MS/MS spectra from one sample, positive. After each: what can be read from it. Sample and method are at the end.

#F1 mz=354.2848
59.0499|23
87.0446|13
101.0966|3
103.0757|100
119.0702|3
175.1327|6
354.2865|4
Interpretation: Likely formula C17H36O6 ([M+NH4]+, ion C17H40NO6+). Class: Organooxygen compounds. RT 19.0 min.
Candidates for C17H36O6 [M+NH4]+, with the chance of each: CCCCOCCOCCOCOCCOCCOCCCC: 0.42; none of these: 0.58
Fragment ions: m/z 354.2865 C17H40NO6+ (precursor); m/z 175.1327 C9H19O3+ loss of C8H21NO3; m/z 103.0757 C5H11O2+; m/z 87.0446 C4H7O2+; m/z 59.0499 C3H7O+

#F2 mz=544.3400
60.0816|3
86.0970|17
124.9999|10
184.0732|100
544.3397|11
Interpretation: [M+H]+ of LPC 20:4, C28H50NO7P (rule-based lipid annotation). RT 19.0 min.
Fragment ions: m/z 544.3397 C28H51NO7P+ (precursor); m/z 184.0732 C5H15NO4P+; m/z 124.9999 C2H6O4P+; m/z 86.0970 C5H12N+

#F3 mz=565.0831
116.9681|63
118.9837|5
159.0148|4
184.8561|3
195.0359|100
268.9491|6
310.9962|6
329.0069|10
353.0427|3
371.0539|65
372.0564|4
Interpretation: Unknown. RT 18.9 min.

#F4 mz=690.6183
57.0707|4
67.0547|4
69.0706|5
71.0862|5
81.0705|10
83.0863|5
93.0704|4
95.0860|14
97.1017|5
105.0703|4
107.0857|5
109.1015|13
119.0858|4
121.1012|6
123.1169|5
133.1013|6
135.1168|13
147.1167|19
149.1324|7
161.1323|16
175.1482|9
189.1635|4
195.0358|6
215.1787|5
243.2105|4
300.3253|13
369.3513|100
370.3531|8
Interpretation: [M+NH4]+ of CE 20:4, C47H76O2 (rule-based lipid annotation). RT 19.0 min.
Fragment ions: m/z 175.1482 C13H19+; m/z 161.1323 C12H17+; m/z 149.1324 C11H17+; m/z 147.1167 C11H15+; m/z 135.1168 C10H15+; m/z 133.1013 C10H13+; m/z 123.1169 C9H15+; m/z 121.1012 C9H13+; m/z 109.1015 C8H13+; m/z 107.0857 C8H11+; m/z 105.0703 C8H9+; m/z 97.1017 C7H13+; m/z 95.0860 C7H11+; m/z 83.0863 C6H11+; m/z 81.0705 C6H9+; m/z 71.0862 C5H11+; m/z 69.0706 C5H9+; m/z 57.0707 C4H9+

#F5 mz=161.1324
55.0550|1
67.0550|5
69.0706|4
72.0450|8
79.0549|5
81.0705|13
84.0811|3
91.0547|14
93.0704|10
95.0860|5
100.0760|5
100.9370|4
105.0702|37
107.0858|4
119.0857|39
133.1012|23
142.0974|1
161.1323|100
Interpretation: Composition C12H17+; not identified further. May be an in-source fragment. RT 18.8 min.
Fragment ions: m/z 161.1323 C12H17+ (precursor); m/z 133.1012 C10H13+ loss of C2H4; m/z 119.0857 C9H11+ loss of C3H6; m/z 107.0858 C8H11+ loss of C4H6; m/z 105.0702 C8H9+ loss of C4H8; m/z 95.0860 C7H11+ loss of C5H6; m/z 93.0704 C7H9+ loss of C5H8; m/z 91.0547 C7H7+ loss of C5H10; m/z 81.0705 C6H9+ loss of C6H8; m/z 79.0549 C6H7+ loss of C6H10; m/z 69.0706 C5H9+ loss of C7H8; m/z 67.0550 C5H7+ loss of C7H10

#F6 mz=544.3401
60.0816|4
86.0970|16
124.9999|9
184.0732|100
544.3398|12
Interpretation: Likely formula C28H50NO7P ([M+H]+, ion C28H51NO7P+). Class: Glycerophospholipids. RT 18.8 min.
Fragment ions: m/z 544.3398 C28H51NO7P+ (precursor); m/z 184.0732 C5H15NO4P+; m/z 124.9999 C2H6O4P+; m/z 86.0970 C5H12N+

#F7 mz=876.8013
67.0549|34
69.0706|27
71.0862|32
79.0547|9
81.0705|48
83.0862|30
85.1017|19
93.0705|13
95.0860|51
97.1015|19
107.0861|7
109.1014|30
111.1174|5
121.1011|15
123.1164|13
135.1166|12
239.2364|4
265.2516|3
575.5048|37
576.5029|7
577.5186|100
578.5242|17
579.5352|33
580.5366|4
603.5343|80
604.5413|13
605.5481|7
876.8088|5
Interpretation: [M+NH4]+ of TG 52:2, C55H102O6 (rule-based lipid annotation). RT 19.0 min.
Fragment ions: m/z 876.8088 C55H106NO6+ (precursor); m/z 579.5352 C37H71O4+; m/z 575.5048 C37H67O4+; m/z 135.1166 C10H15+; m/z 123.1164 C9H15+; m/z 121.1011 C9H13+; m/z 111.1174 C8H15+; m/z 109.1014 C8H13+; m/z 107.0861 C8H11+; m/z 97.1015 C7H13+; m/z 95.0860 C7H11+; m/z 93.0705 C7H9+; m/z 85.1017 C6H13+; m/z 83.0862 C6H11+; m/z 81.0705 C6H9+; m/z 79.0547 C6H7+; m/z 71.0862 C5H11+; m/z 69.0706 C5H9+; m/z 67.0549 C5H7+

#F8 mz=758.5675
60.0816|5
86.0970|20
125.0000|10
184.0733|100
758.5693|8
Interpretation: Lipid: PC 34:2 (C42H80NO8P, [M+H]+). RT 19.0 min.
Fragment ions: m/z 758.5693 C42H81NO8P+ (precursor); m/z 184.0733 C5H15NO4P+; m/z 125.0000 C2H6O4P+; m/z 86.0970 C5H12N+; m/z 60.0816 C3H10N+

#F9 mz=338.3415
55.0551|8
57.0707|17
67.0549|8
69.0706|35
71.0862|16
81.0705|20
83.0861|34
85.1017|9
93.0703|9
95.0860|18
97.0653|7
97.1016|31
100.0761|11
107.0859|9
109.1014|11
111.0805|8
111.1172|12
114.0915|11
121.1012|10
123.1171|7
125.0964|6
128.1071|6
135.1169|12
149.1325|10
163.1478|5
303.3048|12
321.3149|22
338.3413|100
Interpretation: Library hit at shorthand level: FA 22:1 amide | C22H43NO | [M+H]+. (fatty acid amide). RT 19.0 min.
Fragment ions: m/z 338.3413 C22H44NO+ (precursor); m/z 303.3048 C22H39+ loss of H2O + NH3; m/z 163.1478 C12H19+ loss of C10H25NO; m/z 149.1325 C11H17+ loss of C11H27NO; m/z 135.1169 C10H15+; m/z 128.1071 C7H14NO+; m/z 125.0964 C8H13O+; m/z 123.1171 C9H15+; m/z 121.1012 C9H13+; m/z 114.0915 C6H12NO+; m/z 111.1172 C8H15+; m/z 111.0805 C7H11O+; m/z 109.1014 C8H13+; m/z 107.0859 C8H11+; m/z 100.0761 C5H10NO+; m/z 97.1016 C7H13+; m/z 97.0653 C6H9O+; m/z 95.0860 C7H11+; m/z 93.0703 C7H9+; m/z 85.1017 C6H13+; m/z 83.0861 C6H11+; m/z 81.0705 C6H9+; m/z 71.0862 C5H11+; m/z 69.0706 C5H9+; m/z 67.0549 C5H7+; m/z 57.0707 C4H9+; m/z 55.0551 C4H7+

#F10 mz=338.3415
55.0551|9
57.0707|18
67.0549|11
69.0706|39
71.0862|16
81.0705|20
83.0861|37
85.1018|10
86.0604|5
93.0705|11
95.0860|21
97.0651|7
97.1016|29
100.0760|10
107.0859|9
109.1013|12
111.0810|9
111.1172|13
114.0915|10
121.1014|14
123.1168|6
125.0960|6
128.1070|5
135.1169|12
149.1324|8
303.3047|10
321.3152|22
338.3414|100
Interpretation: FA 22:1 amide, C22H43NO, [M+H]+ (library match). RT 18.9 min.
Fragment ions: m/z 338.3414 C22H44NO+ (precursor); m/z 321.3152 C22H41O+ loss of NH3; m/z 303.3047 C22H39+ loss of H2O + NH3; m/z 149.1324 C11H17+ loss of C11H27NO; m/z 135.1169 C10H15+; m/z 128.1070 C7H14NO+; m/z 125.0960 C8H13O+; m/z 123.1168 C9H15+; m/z 121.1014 C9H13+; m/z 114.0915 C6H12NO+; m/z 111.1172 C8H15+; m/z 111.0810 C7H11O+; m/z 109.1013 C8H13+; m/z 107.0859 C8H11+; m/z 100.0760 C5H10NO+; m/z 97.1016 C7H13+; m/z 97.0651 C6H9O+; m/z 95.0860 C7H11+; m/z 93.0705 C7H9+; m/z 86.0604 C4H8NO+; m/z 85.1018 C6H13+; m/z 83.0861 C6H11+; m/z 81.0705 C6H9+; m/z 71.0862 C5H11+; m/z 69.0706 C5H9+; m/z 67.0549 C5H7+; m/z 57.0707 C4H9+; m/z 55.0551 C4H7+

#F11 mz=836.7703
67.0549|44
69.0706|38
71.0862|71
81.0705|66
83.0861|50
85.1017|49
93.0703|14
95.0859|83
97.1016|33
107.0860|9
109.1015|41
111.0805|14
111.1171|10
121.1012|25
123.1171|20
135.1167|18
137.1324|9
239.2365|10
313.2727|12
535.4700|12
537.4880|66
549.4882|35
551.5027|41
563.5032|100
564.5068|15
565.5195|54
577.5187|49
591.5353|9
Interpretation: Lipid: TG 49:1 (C52H98O6, [M+NH4]+). Sum composition; the individual chains are not resolved. RT 18.8 min.
Fragment ions: m/z 591.5353 C38H71O4+; m/z 577.5187 C37H69O4+; m/z 565.5195 C36H69O4+; m/z 563.5032 C36H67O4+; m/z 549.4882 C35H65O4+; m/z 537.4880 C34H65O4+; m/z 137.1324 C10H17+; m/z 135.1167 C10H15+; m/z 123.1171 C9H15+; m/z 121.1012 C9H13+; m/z 111.1171 C8H15+; m/z 111.0805 C7H11O+; m/z 109.1015 C8H13+; m/z 107.0860 C8H11+; m/z 97.1016 C7H13+; m/z 95.0859 C7H11+; m/z 93.0703 C7H9+; m/z 85.1017 C6H13+; m/z 83.0861 C6H11+; m/z 81.0705 C6H9+; m/z 71.0862 C5H11+; m/z 69.0706 C5H9+; m/z 67.0549 C5H7+

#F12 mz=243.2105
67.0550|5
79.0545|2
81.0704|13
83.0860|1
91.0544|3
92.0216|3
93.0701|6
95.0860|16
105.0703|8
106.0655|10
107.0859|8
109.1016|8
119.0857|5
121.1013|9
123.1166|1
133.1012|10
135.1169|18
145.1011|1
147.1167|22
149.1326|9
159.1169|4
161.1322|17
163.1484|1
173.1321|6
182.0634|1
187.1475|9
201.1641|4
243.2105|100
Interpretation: Composition C18H27+; not identified further. RT 18.9 min.
Fragment ions: m/z 243.2105 C18H27+ (precursor); m/z 201.1641 C15H21+ loss of C3H6; m/z 173.1321 C13H17+ loss of C5H10; m/z 163.1484 C12H19+ loss of C6H8; m/z 161.1322 C12H17+ loss of C6H10; m/z 159.1169 C12H15+ loss of C6H12; m/z 149.1326 C11H17+ loss of C7H10; m/z 147.1167 C11H15+ loss of C7H12; m/z 145.1011 C11H13+ loss of C7H14; m/z 135.1169 C10H15+ loss of C8H12; m/z 133.1012 C10H13+ loss of C8H14; m/z 123.1166 C9H15+ loss of C9H12; m/z 121.1013 C9H13+ loss of C9H14; m/z 119.0857 C9H11+ loss of C9H16; m/z 109.1016 C8H13+ loss of C10H14; m/z 107.0859 C8H11+ loss of C10H16; m/z 105.0703 C8H9+ loss of C10H18; m/z 95.0860 C7H11+ loss of C11H16; m/z 93.0701 C7H9+ loss of C11H18; m/z 91.0544 C7H7+ loss of C11H20; m/z 83.0860 C6H11+ loss of C12H16; m/z 81.0704 C6H9+ loss of C12H18; m/z 79.0545 C6H7+ loss of C12H20; m/z 67.0550 C5H7+ loss of C13H20

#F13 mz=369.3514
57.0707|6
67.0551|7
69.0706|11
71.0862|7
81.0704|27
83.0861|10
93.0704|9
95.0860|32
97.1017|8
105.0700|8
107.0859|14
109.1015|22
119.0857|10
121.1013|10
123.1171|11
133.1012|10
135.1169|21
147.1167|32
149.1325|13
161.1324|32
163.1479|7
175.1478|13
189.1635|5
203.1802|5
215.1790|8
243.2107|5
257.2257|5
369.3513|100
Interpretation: Composition C27H45+; not identified further. Class: Steroids and steroid derivatives. May be an in-source fragment. RT 18.9 min.
Fragment ions: m/z 369.3513 C27H45+ (precursor); m/z 243.2107 C18H27+ loss of C9H18; m/z 203.1802 C15H23+ loss of C12H22; m/z 189.1635 C14H21+ loss of C13H24; m/z 175.1478 C13H19+ loss of C14H26; m/z 163.1479 C12H19+; m/z 161.1324 C12H17+; m/z 149.1325 C11H17+; m/z 147.1167 C11H15+; m/z 135.1169 C10H15+; m/z 133.1012 C10H13+; m/z 123.1171 C9H15+; m/z 121.1013 C9H13+; m/z 119.0857 C9H11+; m/z 109.1015 C8H13+; m/z 107.0859 C8H11+; m/z 105.0700 C8H9+; m/z 97.1017 C7H13+; m/z 95.0860 C7H11+; m/z 93.0704 C7H9+; m/z 83.0861 C6H11+; m/z 81.0704 C6H9+; m/z 71.0862 C5H11+; m/z 69.0706 C5H9+; m/z 67.0551 C5H7+; m/z 57.0707 C4H9+

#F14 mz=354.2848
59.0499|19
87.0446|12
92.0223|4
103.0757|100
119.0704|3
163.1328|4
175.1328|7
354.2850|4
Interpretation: Likely formula C17H36O6 ([M+NH4]+, ion C17H40NO6+). Class: Organooxygen compounds. RT 18.9 min.
Candidates for C17H36O6 [M+NH4]+, with the chance of each: CCCCOCCOCCOCOCCOCCOCCCC: 0.42; none of these: 0.58
Fragment ions: m/z 354.2850 C17H40NO6+ (precursor); m/z 175.1328 C9H19O3+ loss of C8H21NO3; m/z 163.1328 C8H19O3+ loss of C9H21NO3; m/z 103.0757 C5H11O2+; m/z 87.0446 C4H7O2+; m/z 59.0499 C3H7O+

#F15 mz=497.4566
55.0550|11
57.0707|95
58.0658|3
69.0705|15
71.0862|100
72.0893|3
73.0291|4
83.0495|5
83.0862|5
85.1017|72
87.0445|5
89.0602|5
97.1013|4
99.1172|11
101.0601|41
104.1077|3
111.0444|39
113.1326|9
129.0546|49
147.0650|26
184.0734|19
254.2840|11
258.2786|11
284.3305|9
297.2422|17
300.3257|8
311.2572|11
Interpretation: Composition C31H61O4+; not identified further. Class: Fatty Acyls. RT 18.8 min.
Fragment ions: m/z 147.0650 C6H11O4+; m/z 129.0546 C6H9O3+; m/z 113.1326 C8H17+; m/z 111.0444 C6H7O2+; m/z 101.0601 C5H9O2+; m/z 99.1172 C7H15+; m/z 97.1013 C7H13+; m/z 87.0445 C4H7O2+; m/z 85.1017 C6H13+; m/z 83.0862 C6H11+; m/z 83.0495 C5H7O+; m/z 73.0291 C3H5O2+; m/z 71.0862 C5H11+; m/z 69.0705 C5H9+; m/z 57.0707 C4H9+; m/z 55.0550 C4H7+

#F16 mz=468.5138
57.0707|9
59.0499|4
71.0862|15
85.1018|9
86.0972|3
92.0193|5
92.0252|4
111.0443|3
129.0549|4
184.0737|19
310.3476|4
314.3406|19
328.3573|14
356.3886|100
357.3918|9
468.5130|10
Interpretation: Composition C31H66NO+; not identified further. RT 18.8 min.
Fragment ions: m/z 468.5130 C31H66NO+ (precursor); m/z 356.3886 C23H50NO+ loss of C8H16; m/z 328.3573 C21H46NO+ loss of C10H20; m/z 85.1018 C6H13+; m/z 71.0862 C5H11+; m/z 57.0707 C4H9+

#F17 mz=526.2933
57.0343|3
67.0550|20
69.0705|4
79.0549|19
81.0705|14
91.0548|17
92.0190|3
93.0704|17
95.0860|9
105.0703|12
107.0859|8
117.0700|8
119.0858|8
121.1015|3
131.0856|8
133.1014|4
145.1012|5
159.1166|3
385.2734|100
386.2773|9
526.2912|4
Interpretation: lysophosphatidylethanolamine; LPE 22:6; C27H44NO7P; [M+H]+. Double-bond position and branching are not determined. RT 18.9 min.
Fragment ions: m/z 526.2912 C27H45NO7P+ (precursor); m/z 145.1012 C11H13+; m/z 131.0856 C10H11+; m/z 119.0858 C9H11+; m/z 117.0700 C9H9+; m/z 107.0859 C8H11+; m/z 105.0703 C8H9+; m/z 95.0860 C7H11+; m/z 93.0704 C7H9+; m/z 91.0548 C7H7+; m/z 81.0705 C6H9+; m/z 79.0549 C6H7+; m/z 69.0705 C5H9+; m/z 67.0550 C5H7+

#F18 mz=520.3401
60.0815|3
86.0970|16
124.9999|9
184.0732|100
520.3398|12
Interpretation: lysophosphatidylcholine; LPC 18:2; C26H50NO7P; [M+H]+. RT 18.9 min.
Fragment ions: m/z 520.3398 C26H51NO7P+ (precursor); m/z 184.0732 C5H15NO4P+; m/z 124.9999 C2H6O4P+; m/z 86.0970 C5H12N+

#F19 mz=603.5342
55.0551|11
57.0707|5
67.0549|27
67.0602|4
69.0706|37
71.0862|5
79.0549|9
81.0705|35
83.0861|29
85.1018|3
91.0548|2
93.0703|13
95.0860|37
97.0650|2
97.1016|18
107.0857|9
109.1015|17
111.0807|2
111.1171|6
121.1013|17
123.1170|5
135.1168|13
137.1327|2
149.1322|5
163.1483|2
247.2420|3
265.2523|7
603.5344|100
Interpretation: Likely formula C39H72O5 ([M+H-H2O]+, ion C39H71O4+). Class: Glycerolipids. RT 18.9 min.
Fragment ions: m/z 603.5344 C39H71O4+ (precursor); m/z 247.2420 C18H31+; m/z 163.1483 C12H19+; m/z 149.1322 C11H17+; m/z 137.1327 C10H17+; m/z 135.1168 C10H15+; m/z 123.1170 C9H15+; m/z 121.1013 C9H13+; m/z 111.1171 C8H15+; m/z 111.0807 C7H11O+; m/z 109.1015 C8H13+; m/z 107.0857 C8H11+; m/z 97.1016 C7H13+; m/z 97.0650 C6H9O+; m/z 95.0860 C7H11+; m/z 93.0703 C7H9+; m/z 91.0548 C7H7+; m/z 85.1018 C6H13+; m/z 83.0861 C6H11+; m/z 81.0705 C6H9+; m/z 79.0549 C6H7+; m/z 71.0862 C5H11+; m/z 69.0706 C5H9+; m/z 67.0549 C5H7+; m/z 57.0707 C4H9+; m/z 55.0551 C4H7+

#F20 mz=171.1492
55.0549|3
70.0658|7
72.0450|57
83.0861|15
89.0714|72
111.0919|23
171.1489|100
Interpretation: Likely formula C9H18N2O ([M+H]+, ion C9H19N2O+). RT 18.9 min.
Candidates for C9H18N2O [M+H]+, with the chance of each: 3-Cyclohexyl-1,1-dimethylurea, CN(C)C(=O)NC1CCCCC1: 0.28; none of these: 0.72
Fragment ions: m/z 171.1489 C9H19N2O+ (precursor); m/z 111.0919 C6H11N2+ loss of C3H8O; m/z 89.0714 C3H9N2O+ loss of C6H10; m/z 83.0861 C6H11+ loss of C3H8N2O; m/z 72.0450 C3H6NO+ loss of C6H13N; m/z 70.0658 C4H8N+ loss of C5H11NO; m/z 55.0549 C4H7+ loss of C5H12N2O

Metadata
Organism: Homo sapiens
Acquired on: Q-Exactive MS
Study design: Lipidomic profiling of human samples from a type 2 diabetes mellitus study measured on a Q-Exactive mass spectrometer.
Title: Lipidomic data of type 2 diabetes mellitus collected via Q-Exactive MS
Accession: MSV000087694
